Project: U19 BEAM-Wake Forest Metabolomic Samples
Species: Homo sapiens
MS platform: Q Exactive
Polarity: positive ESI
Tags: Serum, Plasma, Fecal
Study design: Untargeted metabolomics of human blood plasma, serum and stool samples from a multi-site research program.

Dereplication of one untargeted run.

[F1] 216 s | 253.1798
71.0494 39 C4H7O+
81.0700 66 C6H9+
87.0441 67 C4H7O2+
93.0700 51 C7H9+
95.0856 61 C7H11+
105.0700 37 C8H9+
107.0856 85 C8H11+
109.1014 67 C8H13+
119.0858 55 C9H11+
121.1013 56 C9H13+
125.0964 47 C8H13O+
127.1120 100 C8H15O+
131.0858 40 C10H11+
133.1015 54 C10H13+
135.0808 48 C9H11O+
137.0965 36 C9H13O+
147.1172 67 C11H15+
155.1067 100 C9H15O2+
217.1224 71
219.1380 38 C14H19O2+
235.1330 49
235.1692 51 C15H23O2+
Annotation: Composition C15H25O3+; not identified further. Confidence 1.00.

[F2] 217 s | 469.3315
81.0701 18 C6H9+
95.0855 19 C7H11+
97.0649 100 C6H9O+
105.0700 13 C8H9+
107.0856 18 C8H11+
109.1013 16 C8H13+
119.0858 16 C9H11+
121.1014 21 C9H13+
133.1015 24 C10H13+
135.1171 18 C10H15+
145.1014 14 C11H13+
147.1171 18 C11H15+
159.1168 16 C12H15+
161.1326 12 C12H17+
171.1168 9 C13H15+
173.1329 15 C13H17+
175.1485 14 C13H19+
180.1021 10
187.1485 17 C14H19+
217.1589 9 C15H21O+
345.1446 13
371.2582 11 C24H35O3+
Annotation: Composition C30H45O4+; not identified further. Confidence 0.99.

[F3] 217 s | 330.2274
67.0546 6 C5H7+
81.0700 5 C6H9+
93.0699 5 C7H9+
95.0855 6 C7H11+
107.0856 5 C8H11+
109.1013 12 C8H13+
121.1014 5 C9H13+
125.0599 6 C7H9O2+
127.1120 7 C8H15O+
142.1593 5
144.1385 100
145.1418 7
149.0599 5 C9H9O2+
184.1336 7 C10H18NO2+
209.1175 41
261.1485 9
277.1799 6 C17H25O3+
279.1591 7
295.1904 21 C17H27O4+
295.2266 10
296.1938 5
297.1696 6
Annotation: Composition C17H32NO5+; not identified further. Confidence 0.96.
